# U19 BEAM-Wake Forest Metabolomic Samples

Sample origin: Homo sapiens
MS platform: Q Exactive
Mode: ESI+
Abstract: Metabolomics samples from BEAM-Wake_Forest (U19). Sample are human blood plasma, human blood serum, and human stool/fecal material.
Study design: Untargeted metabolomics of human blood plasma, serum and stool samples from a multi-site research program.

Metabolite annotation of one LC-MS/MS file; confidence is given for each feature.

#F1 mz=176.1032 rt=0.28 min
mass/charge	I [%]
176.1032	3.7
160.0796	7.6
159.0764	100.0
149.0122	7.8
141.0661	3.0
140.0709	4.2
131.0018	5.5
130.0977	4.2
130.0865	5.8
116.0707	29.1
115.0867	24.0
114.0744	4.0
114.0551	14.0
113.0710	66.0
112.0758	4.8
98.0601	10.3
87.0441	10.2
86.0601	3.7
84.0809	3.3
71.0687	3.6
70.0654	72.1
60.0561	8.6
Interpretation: C6H13N3O3, seen as [M+H]+. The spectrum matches Citrulline, NC(=O)NCCCC(N)C(=O)O (MSI level 2). Belongs to Organic acids and derivatives / Carboxylic acids and derivatives.
Peak formulas, by exact mass: m/z 176.1032 precursor; m/z 159.0764 C6H11N2O3+ (NH3 lost); m/z 141.0661 C6H9N2O2+ (H2O + NH3 lost); m/z 130.0977 C5H12N3O+ (CH2O2 lost); m/z 116.0707 C5H10NO2+ (CH4N2O lost); m/z 115.0867 C5H11N2O+ (CH3NO2 lost); m/z 114.0551 C5H8NO2+ (CH6N2O lost); m/z 113.0710 C5H9N2O+ (CH5NO2 lost); m/z 86.0601 C4H8NO+ (C2H6N2O2 lost); m/z 70.0654 C4H8N+ (C2H6N2O3 lost)

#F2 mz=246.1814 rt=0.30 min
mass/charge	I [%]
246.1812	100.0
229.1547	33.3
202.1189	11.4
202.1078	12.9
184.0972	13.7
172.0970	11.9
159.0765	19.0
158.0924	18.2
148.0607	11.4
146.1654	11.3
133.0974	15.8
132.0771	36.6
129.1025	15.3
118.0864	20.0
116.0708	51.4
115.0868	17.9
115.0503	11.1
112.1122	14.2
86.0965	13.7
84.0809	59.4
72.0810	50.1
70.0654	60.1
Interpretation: Likely formula C11H23N3O3 ([M+H]+, ion C11H24N3O3+). Class: Carboxylic acids and derivatives. Confidence 0.94.
Structure candidates for C11H23N3O3 [M+H]+, most likely first: N8-succinylspermidine, NCCCNCCCCNC(=O)CCC(=O)O: 0.45; something else: 0.55
Peak formulas, by exact mass: m/z 246.1812 precursor; m/z 229.1547 C11H21N2O3+ (NH3 lost); m/z 202.1189 C8H16N3O3+ (C3H8 lost); m/z 172.0970 C8H14NO3+ (C3H10N2 lost); m/z 159.0765 C6H11N2O3+ (C5H13N lost); m/z 158.0924 C6H12N3O2+ (C5H12O lost); m/z 146.1654 C7H20N3+ (C4H4O3 lost); m/z 133.0974 C5H13N2O2+ (C6H11NO lost); m/z 132.0771 C4H10N3O2+ (C7H14O lost); m/z 129.1025 C6H13N2O+ (C5H11NO2 lost); m/z 118.0864 C5H12NO2+ (C6H12N2O lost); m/z 116.0708 C5H10NO2+ (C6H14N2O lost); m/z 115.0868 C5H11N2O+ (C6H13NO2 lost); m/z 115.0503 C4H7N2O2+ (C7H17NO lost); m/z 112.1122 C7H14N+ (C4H10N2O3 lost); m/z 86.0965 C5H12N+ (C6H12N2O3 lost); m/z 84.0809 C5H10N+ (C6H14N2O3 lost); m/z 72.0810 C4H10N+ (C7H14N2O3 lost); m/z 70.0654 C4H8N+ (C7H16N2O3 lost)

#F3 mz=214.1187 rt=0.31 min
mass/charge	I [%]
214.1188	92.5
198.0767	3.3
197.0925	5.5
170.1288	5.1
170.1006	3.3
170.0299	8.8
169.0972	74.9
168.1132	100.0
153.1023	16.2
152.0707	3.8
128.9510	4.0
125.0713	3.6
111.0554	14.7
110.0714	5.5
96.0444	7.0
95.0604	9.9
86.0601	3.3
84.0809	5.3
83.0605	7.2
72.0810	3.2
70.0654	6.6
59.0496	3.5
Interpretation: Likely formula C9H15N3O3 ([M+H]+, ion C9H16N3O3+). Class: Carboxylic acids and derivatives. Confidence 0.96.
Structure candidates for C9H15N3O3 [M+H]+, most likely first: 2-amino-3-[1-(2-hydroxypropyl)imidazol-4-yl]propanoic acid, CC(O)Cn1cnc(CC(N)C(=O)O)c1: 0.14; 2-amino-3-[3-(2-hydroxypropyl)imidazol-4-yl]propanoic acid, CC(O)Cn1cncc1CC(N)C(=O)O: 0.04; something else: 0.82
Peak formulas, by exact mass: m/z 214.1188 precursor; m/z 197.0925 C9H13N2O3+ (NH3 lost); m/z 170.1288 C8H16N3O+ (CO2 lost); m/z 169.0972 C8H13N2O2+ (CH3NO lost); m/z 168.1132 C8H14N3O+ (CH2O2 lost); m/z 153.1023 C8H13N2O+ (CH3NO2 lost); m/z 111.0554 C5H7N2O+ (C4H9NO2 lost); m/z 110.0714 C5H8N3+ (C4H8O3 lost); m/z 96.0444 C5H6NO+ (C4H10N2O2 lost); m/z 95.0604 C5H7N2+ (C4H9NO3 lost); m/z 84.0809 C5H10N+ (C4H6N2O3 lost); m/z 83.0605 C4H7N2+ (C5H9NO3 lost); m/z 70.0654 C4H8N+ (C5H8N2O3 lost)

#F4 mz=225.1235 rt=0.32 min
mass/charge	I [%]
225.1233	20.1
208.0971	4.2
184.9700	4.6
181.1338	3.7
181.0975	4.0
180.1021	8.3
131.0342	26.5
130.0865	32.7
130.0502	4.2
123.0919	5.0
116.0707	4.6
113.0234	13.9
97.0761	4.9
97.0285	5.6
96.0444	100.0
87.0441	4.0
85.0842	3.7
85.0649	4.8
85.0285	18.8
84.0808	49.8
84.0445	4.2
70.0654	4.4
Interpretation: The ion is C11H17N2O3+. Class: Carboxylic acids and derivatives. Confidence 0.99.
Structure candidates for C11H17N2O3 [M]+, most likely first: 2-amino-6-(3-hydroxypyridin-1-ium-1-yl)hexanoic acid, NC(CCCC[n+]1cccc(O)c1)C(=O)O: 0.30; something else: 0.70
Peak formulas, by exact mass: m/z 225.1233 precursor; m/z 208.0971 C11H14NO3+ (NH3 lost); m/z 181.0975 C9H13N2O2+ (C2H4O lost); m/z 180.1021 C10H14NO2+ (CH3NO lost); m/z 130.0865 C6H12NO2+ (C5H5NO lost); m/z 130.0502 C5H8NO3+ (C6H9N lost); m/z 123.0919 C7H11N2+ (C4H6O3 lost); m/z 116.0707 C5H10NO2+ (C6H7NO lost); m/z 113.0234 C5H5O3+ (C6H12N2 lost); m/z 97.0761 C5H9N2+ (C6H8O3 lost); m/z 97.0285 C5H5O2+ (C6H12N2O lost); m/z 96.0444 C5H6NO+ (C6H11NO2 lost); m/z 85.0649 C5H9O+ (C6H8N2O2 lost); m/z 85.0285 C4H5O2+ (C7H12N2O lost); m/z 84.0808 C5H10N+ (C6H7NO3 lost); m/z 84.0445 C4H6NO+ (C7H11NO2 lost); m/z 70.0654 C4H8N+ (C7H9NO3 lost)

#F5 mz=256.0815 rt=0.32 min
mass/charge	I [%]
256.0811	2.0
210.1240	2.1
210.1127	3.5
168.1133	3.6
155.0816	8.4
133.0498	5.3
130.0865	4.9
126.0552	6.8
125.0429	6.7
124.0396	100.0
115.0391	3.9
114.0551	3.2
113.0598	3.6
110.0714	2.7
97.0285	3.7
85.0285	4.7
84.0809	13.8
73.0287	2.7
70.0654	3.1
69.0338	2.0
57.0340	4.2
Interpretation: The ion is C11H14NO6+. Confidence 0.99.
Structure candidates, most likely first: ribosylnicotinic acid, O=C([O-])c1ccc[n+](C2OC(CO)C(O)C2O)c1 as [M]+: 0.30; O=C([O-])c1ccc[n+](C2OCC(O)C(O)C2O)c1 as [M+H]+: 0.04; something else: 0.66
Peak formulas, by exact mass: m/z 256.0811 precursor; m/z 133.0498 C5H9O4+ (C6H5NO2 lost); m/z 126.0552 C6H8NO2+ (C5H6O4 lost); m/z 124.0396 C6H6NO2+ (C5H8O4 lost); m/z 85.0285 C4H5O2+ (C7H9NO4 lost); m/z 84.0809 C5H10N+ (C6H4O6 lost); m/z 57.0340 C3H5O+ (C8H9NO5 lost)

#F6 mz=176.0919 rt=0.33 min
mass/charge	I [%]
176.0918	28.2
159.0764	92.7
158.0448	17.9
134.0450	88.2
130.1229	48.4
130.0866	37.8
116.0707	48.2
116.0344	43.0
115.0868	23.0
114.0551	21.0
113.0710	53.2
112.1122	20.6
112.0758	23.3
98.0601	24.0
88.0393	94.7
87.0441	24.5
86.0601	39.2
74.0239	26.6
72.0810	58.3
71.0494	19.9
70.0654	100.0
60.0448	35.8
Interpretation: The ion is C7H14NO4+. Class: Carboxylic acids and derivatives. Confidence 1.00.
Peak formulas, by exact mass: m/z 176.0918 precursor; m/z 134.0450 C4H8NO4+ (C3H6 lost); m/z 130.0866 C6H12NO2+ (CH2O2 lost); m/z 116.0707 C5H10NO2+ (C2H4O2 lost); m/z 116.0344 C4H6NO3+ (C3H8O lost); m/z 114.0551 C5H8NO2+ (C2H6O2 lost); m/z 112.0758 C6H10NO+ (CH2O2 + H2O lost); m/z 98.0601 C5H8NO+ (C2H6O3 lost); m/z 88.0393 C3H6NO2+ (C4H8O2 lost); m/z 87.0441 C4H7O2+ (C3H7NO2 lost); m/z 86.0601 C4H8NO+ (C3H6O3 lost); m/z 74.0239 C2H4NO2+ (C5H10O2 lost); m/z 72.0810 C4H10N+ (C3H4O4 lost); m/z 71.0494 C4H7O+ (C3H7NO3 lost); m/z 70.0654 C4H8N+ (C3H6O4 lost); m/z 60.0448 C2H6NO+ (C5H8O3 lost)

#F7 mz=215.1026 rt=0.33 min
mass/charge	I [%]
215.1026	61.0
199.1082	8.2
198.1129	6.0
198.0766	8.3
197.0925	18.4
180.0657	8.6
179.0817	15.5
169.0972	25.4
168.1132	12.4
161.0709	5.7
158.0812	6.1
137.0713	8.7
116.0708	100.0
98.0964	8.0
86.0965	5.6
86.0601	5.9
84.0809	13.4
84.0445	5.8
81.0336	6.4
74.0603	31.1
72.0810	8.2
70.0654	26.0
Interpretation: Likely formula C9H14N2O4 ([M+H]+, ion C9H15N2O4+). Class: Carboxylic acids and derivatives. Confidence 0.86.
Peak formulas, by exact mass: m/z 215.1026 precursor; m/z 198.0766 C9H12NO4+ (NH3 lost); m/z 197.0925 C9H13N2O3+ (H2O lost); m/z 180.0657 C9H10NO3+ (H2O + NH3 lost); m/z 179.0817 C9H11N2O2+ (2 H2O lost); m/z 169.0972 C8H13N2O2+ (CH2O2 lost); m/z 161.0709 C9H9N2O+ (3 H2O lost); m/z 158.0812 C7H12NO3+ (C2H3NO lost); m/z 137.0713 C7H9N2O+ (C2H6O3 lost); m/z 116.0708 C5H10NO2+ (C4H5NO2 lost); m/z 98.0964 C6H12N+ (C3H3NO4 lost); m/z 86.0965 C5H12N+ (C4H3NO4 lost); m/z 86.0601 C4H8NO+ (C5H7NO3 lost); m/z 84.0809 C5H10N+ (C4H5NO4 lost); m/z 84.0445 C4H6NO+ (C5H9NO3 lost); m/z 81.0336 C5H5O+ (C4H10N2O3 lost); m/z 74.0603 C3H8NO+ (C6H7NO3 lost); m/z 72.0810 C4H10N+ (C5H5NO4 lost); m/z 70.0654 C4H8N+ (C5H7NO4 lost)

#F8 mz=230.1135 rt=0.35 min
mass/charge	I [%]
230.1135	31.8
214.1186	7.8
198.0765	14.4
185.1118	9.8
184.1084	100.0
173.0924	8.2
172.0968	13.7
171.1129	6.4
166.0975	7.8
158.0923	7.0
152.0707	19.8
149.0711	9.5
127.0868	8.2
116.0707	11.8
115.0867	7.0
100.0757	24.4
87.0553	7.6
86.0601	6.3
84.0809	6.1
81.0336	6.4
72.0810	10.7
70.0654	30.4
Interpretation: Likely formula C9H15N3O4 ([M+H]+, ion C9H16N3O4+). Class: Carboxylic acids and derivatives. Confidence 0.95.
Peak formulas, by exact mass: m/z 230.1135 precursor; m/z 184.1084 C8H14N3O2+ (CH2O2 lost); m/z 173.0924 C7H13N2O3+ (C2H3NO lost); m/z 172.0968 C8H14NO3+ (CH2N2O lost); m/z 171.1129 C8H15N2O2+ (CHNO2 lost); m/z 166.0975 C8H12N3O+ (CH2O2 + H2O lost); m/z 158.0923 C6H12N3O2+ (C3H4O2 lost); m/z 152.0707 C8H10NO2+ (CH6N2O2 lost); m/z 149.0711 C8H9N2O+ (CH7NO3 lost); m/z 127.0868 C6H11N2O+ (C3H5NO3 lost); m/z 116.0707 C5H10NO2+ (C4H6N2O2 lost); m/z 115.0867 C5H11N2O+ (C4H5NO3 lost); m/z 100.0757 C5H10NO+ (C4H6N2O3 lost); m/z 87.0553 C3H7N2O+ (C6H9NO3 lost); m/z 86.0601 C4H8NO+ (C5H8N2O3 lost); m/z 84.0809 C5H10N+ (C4H6N2O4 lost); m/z 81.0336 C5H5O+ (C4H11N3O3 lost); m/z 72.0810 C4H10N+ (C5H6N2O4 lost); m/z 70.0654 C4H8N+ (C5H8N2O4 lost)

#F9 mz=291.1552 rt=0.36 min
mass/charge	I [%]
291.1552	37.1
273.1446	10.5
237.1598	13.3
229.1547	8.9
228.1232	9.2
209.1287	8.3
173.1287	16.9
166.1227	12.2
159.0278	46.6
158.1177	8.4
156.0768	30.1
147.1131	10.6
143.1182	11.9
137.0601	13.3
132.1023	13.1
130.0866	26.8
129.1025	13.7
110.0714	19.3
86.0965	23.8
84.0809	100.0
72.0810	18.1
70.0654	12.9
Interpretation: Likely formula C12H22N2O6 ([M+H]+, ion C12H23N2O6+). Class: Carboxylic acids and derivatives. Confidence 0.98.
Structure candidates for C12H22N2O6 [M+H]+, most likely first: CC(O)(CC(=O)O)CC(=O)NC(CCCCN)C(=O)O: 0.17; CC(O)(CC(=O)O)CC(=O)NCCCCC(N)C(=O)O (in silico): 0.06; something else: 0.77
Peak formulas, by exact mass: m/z 291.1552 precursor; m/z 273.1446 C12H21N2O5+ (H2O lost); m/z 229.1547 C11H21N2O3+ (CH2O3 lost); m/z 228.1232 C11H18NO4+ (CH5NO2 lost); m/z 209.1287 C11H17N2O2+ (CH6O4 lost); m/z 173.1287 C8H17N2O2+ (C4H6O4 lost); m/z 166.1227 C10H16NO+ (C2H7NO5 lost); m/z 158.1177 C8H16NO2+ (C4H7NO4 lost); m/z 147.1131 C6H15N2O2+ (C6H8O4 lost); m/z 143.1182 C7H15N2O+ (C5H8O5 lost); m/z 137.0601 C8H9O2+ (C4H14N2O4 lost); m/z 132.1023 C6H14NO2+ (C6H9NO4 lost); m/z 130.0866 C6H12NO2+ (C6H11NO4 lost); m/z 129.1025 C6H13N2O+ (C6H10O5 lost); m/z 86.0965 C5H12N+; m/z 84.0809 C5H10N+; m/z 72.0810 C4H10N+; m/z 70.0654 C4H8N+

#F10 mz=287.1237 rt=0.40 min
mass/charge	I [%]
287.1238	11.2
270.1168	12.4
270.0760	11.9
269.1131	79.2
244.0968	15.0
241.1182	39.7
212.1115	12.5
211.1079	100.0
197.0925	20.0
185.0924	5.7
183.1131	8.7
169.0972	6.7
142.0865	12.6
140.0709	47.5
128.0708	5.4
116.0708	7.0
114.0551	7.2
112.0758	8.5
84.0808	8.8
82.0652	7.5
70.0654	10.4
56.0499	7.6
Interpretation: Likely formula C12H18N2O6 ([M+H]+, ion C12H19N2O6+). Confidence 0.81.
Peak formulas, by exact mass: m/z 287.1238 precursor; m/z 269.1131 C12H17N2O5+ (H2O lost); m/z 241.1182 C11H17N2O4+ (CH2O2 lost); m/z 211.1079 C10H15N2O3+ (C2H4O3 lost); m/z 197.0925 C9H13N2O3+ (C3H6O3 lost); m/z 185.0924 C8H13N2O3+ (C4H6O3 lost); m/z 183.1131 C9H15N2O2+ (C3H4O4 lost); m/z 169.0972 C8H13N2O2+ (C4H6O4 lost); m/z 142.0865 C7H12NO2+ (C5H7NO4 lost); m/z 140.0709 C7H10NO2+ (C5H9NO4 lost); m/z 128.0708 C6H10NO2+ (C6H9NO4 lost); m/z 116.0708 C5H10NO2+ (C7H9NO4 lost); m/z 114.0551 C5H8NO2+ (C7H11NO4 lost); m/z 112.0758 C6H10NO+ (C6H9NO5 lost); m/z 84.0808 C5H10N+; m/z 82.0652 C5H8N+; m/z 70.0654 C4H8N+; m/z 56.0499 C3H6N+

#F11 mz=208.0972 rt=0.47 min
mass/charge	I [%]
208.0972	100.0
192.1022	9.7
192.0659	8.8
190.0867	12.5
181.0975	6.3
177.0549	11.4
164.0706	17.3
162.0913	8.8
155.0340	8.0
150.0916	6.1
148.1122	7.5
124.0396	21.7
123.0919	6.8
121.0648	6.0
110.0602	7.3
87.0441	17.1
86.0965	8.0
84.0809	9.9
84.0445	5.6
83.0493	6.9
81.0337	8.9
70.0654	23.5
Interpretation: The ion is C11H14NO3+. Confidence 0.99.
Peak formulas, by exact mass: m/z 208.0972 precursor; m/z 192.0659 C10H10NO3+ (CH4 lost); m/z 190.0867 C11H12NO2+ (H2O lost); m/z 177.0549 C10H9O3+ (CH5N lost); m/z 164.0706 C9H10NO2+ (C2H4O lost); m/z 162.0913 C10H12NO+ (CH2O2 lost); m/z 150.0916 C9H12NO+ (C2H2O2 lost); m/z 124.0396 C6H6NO2+ (C5H8O lost); m/z 121.0648 C8H9O+ (C3H5NO2 lost); m/z 110.0602 C6H8NO+ (C5H6O2 lost); m/z 87.0441 C4H7O2+ (C7H7NO lost); m/z 84.0809 C5H10N+ (C6H4O3 lost); m/z 84.0445 C4H6NO+ (C7H8O2 lost); m/z 83.0493 C5H7O+ (C6H7NO2 lost); m/z 81.0337 C5H5O+ (C6H9NO2 lost); m/z 70.0654 C4H8N+ (C7H6O3 lost)

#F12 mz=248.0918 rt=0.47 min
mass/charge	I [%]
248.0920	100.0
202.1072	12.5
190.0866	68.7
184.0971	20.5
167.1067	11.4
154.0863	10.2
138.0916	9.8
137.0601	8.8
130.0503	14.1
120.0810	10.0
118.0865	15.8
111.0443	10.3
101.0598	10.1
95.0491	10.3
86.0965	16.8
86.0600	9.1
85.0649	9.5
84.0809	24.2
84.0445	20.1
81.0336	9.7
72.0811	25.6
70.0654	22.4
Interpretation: Likely formula C13H13NO4 ([M+H]+, ion C13H14NO4+). Confidence 0.72.
Peak formulas, by exact mass: m/z 248.0920 precursor; m/z 190.0866 C11H12NO2+ (C2H2O2 lost); m/z 137.0601 C8H9O2+ (C5H5NO2 lost); m/z 130.0503 C5H8NO3+ (C8H6O lost); m/z 120.0810 C8H10N+ (C5H4O4 lost); m/z 111.0443 C6H7O2+ (C7H7NO2 lost); m/z 101.0598 C5H9O2+ (C8H5NO2 lost); m/z 95.0491 C6H7O+ (C7H7NO3 lost); m/z 86.0600 C4H8NO+ (C9H6O3 lost); m/z 85.0649 C5H9O+ (C8H5NO3 lost); m/z 84.0809 C5H10N+ (C8H4O4 lost); m/z 84.0445 C4H6NO+ (C9H8O3 lost); m/z 81.0336 C5H5O+ (C8H9NO3 lost); m/z 70.0654 C4H8N+ (C9H6O4 lost)

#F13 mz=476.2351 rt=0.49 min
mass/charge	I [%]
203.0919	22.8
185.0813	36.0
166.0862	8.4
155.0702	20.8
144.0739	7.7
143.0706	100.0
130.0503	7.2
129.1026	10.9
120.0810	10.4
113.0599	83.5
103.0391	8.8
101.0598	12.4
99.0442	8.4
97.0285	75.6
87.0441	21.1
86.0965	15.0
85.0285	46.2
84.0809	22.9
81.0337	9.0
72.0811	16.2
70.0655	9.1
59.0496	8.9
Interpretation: The ion is C18H38NO13+. Confidence 0.92.
Peak formulas, by exact mass: m/z 203.0919 C9H15O5+; m/z 185.0813 C9H13O4+; m/z 166.0862 C9H12NO2+; m/z 155.0702 C8H11O3+; m/z 143.0706 C7H11O3+; m/z 113.0599 C6H9O2+; m/z 103.0391 C4H7O3+; m/z 101.0598 C5H9O2+; m/z 99.0442 C5H7O2+; m/z 97.0285 C5H5O2+; m/z 87.0441 C4H7O2+; m/z 85.0285 C4H5O2+; m/z 81.0337 C5H5O+; m/z 59.0496 C3H7O+

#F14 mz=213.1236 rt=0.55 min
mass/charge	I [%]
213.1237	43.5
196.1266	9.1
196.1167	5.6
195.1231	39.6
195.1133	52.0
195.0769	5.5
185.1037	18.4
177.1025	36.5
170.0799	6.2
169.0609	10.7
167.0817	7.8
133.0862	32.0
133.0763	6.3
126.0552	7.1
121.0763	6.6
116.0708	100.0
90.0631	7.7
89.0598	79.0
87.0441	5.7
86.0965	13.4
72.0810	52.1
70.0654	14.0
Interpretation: Likely formula C10H16N2O3 ([M+H]+, ion C10H17N2O3+). Confidence 0.94.
Structure candidates for C10H16N2O3 [M+H]+, most likely first: OCCc1cnc(CCO)c(CCO)n1 (in silico): 0.16; something else: 0.84
Peak formulas, by exact mass: m/z 213.1237 precursor; m/z 195.1133 C10H15N2O2+ (H2O lost); m/z 177.1025 C10H13N2O+ (2 H2O lost); m/z 169.0609 C7H9N2O3+ (C3H8 lost); m/z 167.0817 C8H11N2O2+ (C2H6O lost); m/z 133.0862 C6H13O3+ (C4H4N2 lost); m/z 133.0763 C8H9N2+ (C2H8O3 lost); m/z 126.0552 C6H8NO2+ (C4H9NO lost); m/z 121.0763 C7H9N2+ (C3H8O3 lost); m/z 116.0708 C5H10NO2+ (C5H7NO lost); m/z 89.0598 C4H9O2+ (C6H8N2O lost); m/z 87.0441 C4H7O2+ (C6H10N2O lost); m/z 86.0965 C5H12N+ (C5H5NO3 lost); m/z 72.0810 C4H10N+ (C6H7NO3 lost); m/z 70.0654 C4H8N+ (C6H9NO3 lost)

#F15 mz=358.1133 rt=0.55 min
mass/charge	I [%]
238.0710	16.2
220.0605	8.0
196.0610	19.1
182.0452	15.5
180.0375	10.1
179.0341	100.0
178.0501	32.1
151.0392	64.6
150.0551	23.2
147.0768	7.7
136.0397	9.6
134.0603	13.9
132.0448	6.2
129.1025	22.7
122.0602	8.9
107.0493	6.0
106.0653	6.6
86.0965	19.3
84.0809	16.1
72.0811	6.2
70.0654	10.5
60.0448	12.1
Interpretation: The ion is C15H20NO9+. Class: Carboxylic acids and derivatives. Confidence 1.00.
Peak formulas, by exact mass: m/z 238.0710 C11H12NO5+ (C4H8O4 lost); m/z 220.0605 C11H10NO4+ (C4H10O5 lost); m/z 196.0610 C9H10NO4+ (C6H10O5 lost); m/z 182.0452 C8H8NO4+ (C7H12O5 lost); m/z 179.0341 C9H7O4+ (C6H13NO5 lost); m/z 178.0501 C9H8NO3+ (C6H12O6 lost); m/z 151.0392 C8H7O3+; m/z 150.0551 C8H8NO2+; m/z 136.0397 C7H6NO2+; m/z 134.0603 C8H8NO+; m/z 132.0448 C8H6NO+; m/z 122.0602 C7H8NO+; m/z 107.0493 C7H7O+; m/z 106.0653 C7H8N+; m/z 86.0965 C5H12N+; m/z 84.0809 C5H10N+; m/z 72.0811 C4H10N+; m/z 70.0654 C4H8N+; m/z 60.0448 C2H6NO+

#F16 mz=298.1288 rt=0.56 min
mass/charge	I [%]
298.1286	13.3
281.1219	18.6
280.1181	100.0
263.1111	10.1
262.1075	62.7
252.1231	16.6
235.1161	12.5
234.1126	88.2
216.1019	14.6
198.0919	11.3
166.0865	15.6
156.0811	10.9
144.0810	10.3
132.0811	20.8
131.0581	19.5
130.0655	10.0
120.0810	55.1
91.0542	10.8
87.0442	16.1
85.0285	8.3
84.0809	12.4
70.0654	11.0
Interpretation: Likely formula C14H19NO6 ([M+H]+, ion C14H20NO6+). Class: Carboxylic acids and derivatives. Confidence 0.95.
Structure candidates for C14H19NO6 [M+H]+, most likely first: O=C(O)C(Cc1ccccc1)NCC1(O)OCC(O)C1O: 0.24; O=C(O)C(Cc1ccccc1)NCC(=O)C(O)C(O)CO: 0.19; something else: 0.57
Peak formulas, by exact mass: m/z 298.1286 precursor; m/z 280.1181 C14H18NO5+ (H2O lost); m/z 262.1075 C14H16NO4+ (2 H2O lost); m/z 252.1231 C13H18NO4+ (CH2O2 lost); m/z 234.1126 C13H16NO3+ (CH2O2 + H2O lost); m/z 216.1019 C13H14NO2+ (CH6O4 lost); m/z 198.0919 C13H12NO+ (CH8O5 lost); m/z 166.0865 C9H12NO2+ (C5H8O4 lost); m/z 156.0811 C11H10N+ (C3H10O6 lost); m/z 144.0810 C10H10N+ (C4H10O6 lost); m/z 132.0811 C9H10N+ (C5H10O6 lost); m/z 130.0655 C9H8N+ (C5H12O6 lost); m/z 120.0810 C8H10N+ (C6H10O6 lost); m/z 91.0542 C7H7+; m/z 87.0442 C4H7O2+; m/z 85.0285 C4H5O2+; m/z 84.0809 C5H10N+; m/z 70.0654 C4H8N+

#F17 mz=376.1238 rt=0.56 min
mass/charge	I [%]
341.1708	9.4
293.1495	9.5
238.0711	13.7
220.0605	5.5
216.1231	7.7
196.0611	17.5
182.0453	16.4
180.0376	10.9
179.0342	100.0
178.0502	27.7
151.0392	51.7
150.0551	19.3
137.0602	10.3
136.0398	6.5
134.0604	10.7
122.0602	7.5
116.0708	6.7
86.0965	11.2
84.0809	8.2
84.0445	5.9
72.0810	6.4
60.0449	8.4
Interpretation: The ion is C15H22NO10+. Confidence 1.00.
Peak formulas, by exact mass: m/z 238.0711 C11H12NO5+ (C4H10O5 lost); m/z 216.1231 C10H18NO4+ (C5H4O6 lost); m/z 196.0611 C9H10NO4+ (C6H12O6 lost); m/z 182.0453 C8H8NO4+ (C7H14O6 lost); m/z 179.0342 C9H7O4+ (C6H15NO6 lost); m/z 178.0502 C9H8NO3+ (C6H14O7 lost); m/z 151.0392 C8H7O3+; m/z 150.0551 C8H8NO2+; m/z 137.0602 C8H9O2+; m/z 136.0398 C7H6NO2+; m/z 134.0604 C8H8NO+; m/z 122.0602 C7H8NO+; m/z 116.0708 C5H10NO2+; m/z 86.0965 C5H12N+; m/z 84.0809 C5H10N+; m/z 84.0445 C4H6NO+; m/z 72.0810 C4H10N+; m/z 60.0449 C2H6NO+

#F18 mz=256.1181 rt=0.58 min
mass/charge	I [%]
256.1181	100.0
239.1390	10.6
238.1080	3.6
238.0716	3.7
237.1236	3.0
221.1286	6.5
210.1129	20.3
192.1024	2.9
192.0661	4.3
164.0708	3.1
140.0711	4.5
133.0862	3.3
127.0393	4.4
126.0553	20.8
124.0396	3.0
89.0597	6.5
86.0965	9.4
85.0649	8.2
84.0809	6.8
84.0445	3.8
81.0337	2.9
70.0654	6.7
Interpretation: Likely formula C12H17NO5 ([M+H]+, ion C12H18NO5+). Confidence 0.91.
Peak formulas, by exact mass: m/z 256.1181 precursor; m/z 238.1080 C12H16NO4+ (H2O lost); m/z 210.1129 C11H16NO3+ (CH2O2 lost); m/z 192.1024 C11H14NO2+ (CH2O2 + H2O lost); m/z 192.0661 C10H10NO3+ (C2H8O2 lost); m/z 164.0708 C9H10NO2+ (C3H8O3 lost); m/z 140.0711 C7H10NO2+ (C5H8O3 lost); m/z 133.0862 C6H13O3+ (C6H5NO2 lost); m/z 127.0393 C6H7O3+ (C6H11NO2 lost); m/z 126.0553 C6H8NO2+ (C6H10O3 lost); m/z 124.0396 C6H6NO2+ (C6H12O3 lost); m/z 89.0597 C4H9O2+ (C8H9NO3 lost); m/z 86.0965 C5H12N+ (C7H6O5 lost); m/z 85.0649 C5H9O+ (C7H9NO4 lost); m/z 84.0809 C5H10N+ (C7H8O5 lost); m/z 84.0445 C4H6NO+ (C8H12O4 lost); m/z 81.0337 C5H5O+ (C7H13NO4 lost); m/z 70.0654 C4H8N+ (C8H10O5 lost)

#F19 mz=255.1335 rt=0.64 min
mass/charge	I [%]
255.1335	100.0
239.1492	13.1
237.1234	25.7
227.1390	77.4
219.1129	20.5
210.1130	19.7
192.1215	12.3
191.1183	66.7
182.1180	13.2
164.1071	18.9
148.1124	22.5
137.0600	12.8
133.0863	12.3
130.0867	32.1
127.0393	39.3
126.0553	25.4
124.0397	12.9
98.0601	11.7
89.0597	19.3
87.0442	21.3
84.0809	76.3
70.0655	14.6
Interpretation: The ion is C12H19N2O4+. Class: Carboxylic acids and derivatives. Confidence 0.96.
Peak formulas, by exact mass: m/z 255.1335 precursor; m/z 237.1234 C12H17N2O3+ (H2O lost); m/z 227.1390 C11H19N2O3+ (CO lost); m/z 219.1129 C12H15N2O2+ (2 H2O lost); m/z 210.1130 C11H16NO3+ (CH3NO lost); m/z 191.1183 C11H15N2O+ (CH2O2 + H2O lost); m/z 182.1180 C10H16NO2+ (C2H3NO2 lost); m/z 164.1071 C10H14NO+ (C2H5NO3 lost); m/z 148.1124 C10H14N+ (C2H5NO4 lost); m/z 137.0600 C8H9O2+ (C4H10N2O2 lost); m/z 133.0863 C6H13O3+ (C6H6N2O lost); m/z 130.0867 C6H12NO2+ (C6H7NO2 lost); m/z 127.0393 C6H7O3+ (C6H12N2O lost); m/z 126.0553 C6H8NO2+ (C6H11NO2 lost); m/z 124.0397 C6H6NO2+ (C6H13NO2 lost); m/z 98.0601 C5H8NO+ (C7H11NO3 lost); m/z 89.0597 C4H9O2+ (C8H10N2O2 lost); m/z 87.0442 C4H7O2+ (C8H12N2O2 lost); m/z 84.0809 C5H10N+ (C7H9NO4 lost); m/z 70.0655 C4H8N+ (C8H11NO4 lost)

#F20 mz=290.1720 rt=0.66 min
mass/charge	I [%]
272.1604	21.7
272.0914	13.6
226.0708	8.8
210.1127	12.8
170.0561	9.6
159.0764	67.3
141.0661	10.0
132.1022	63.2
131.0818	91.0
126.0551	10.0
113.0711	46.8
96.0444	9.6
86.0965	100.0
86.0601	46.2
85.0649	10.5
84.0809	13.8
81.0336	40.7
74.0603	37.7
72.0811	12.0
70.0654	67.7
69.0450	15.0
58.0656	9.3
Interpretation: Likely formula C12H23N3O5 ([M+H]+, ion C12H24N3O5+). Class: Carboxylic acids and derivatives. Confidence 0.96.
Structure candidates for C12H23N3O5 [M+H]+, most likely first: Gly-Thr-Leu, CC(C)CC(NC(=O)C(NC(=O)CN)C(C)O)C(=O)O: 0.14; Gly-Thr-Ile, CCC(C)C(NC(=O)C(NC(=O)CN)C(C)O)C(=O)O: 0.03; something else: 0.83
Peak formulas, by exact mass: m/z 272.1604 C12H22N3O4+ (H2O lost); m/z 210.1127 C11H16NO3+ (CH8N2O2 lost); m/z 159.0764 C6H11N2O3+ (C6H13NO2 lost); m/z 141.0661 C6H9N2O2+ (C6H15NO3 lost); m/z 132.1022 C6H14NO2+ (C6H10N2O3 lost); m/z 131.0818 C5H11N2O2+ (C7H13NO3 lost); m/z 126.0551 C6H8NO2+ (C6H16N2O3 lost); m/z 113.0711 C5H9N2O+ (C7H15NO4 lost); m/z 96.0444 C5H6NO+ (C7H18N2O4 lost); m/z 86.0965 C5H12N+; m/z 86.0601 C4H8NO+; m/z 85.0649 C5H9O+; m/z 84.0809 C5H10N+; m/z 81.0336 C5H5O+; m/z 74.0603 C3H8NO+; m/z 72.0811 C4H10N+; m/z 70.0654 C4H8N+; m/z 69.0450 C3H5N2+; m/z 58.0656 C3H8N+
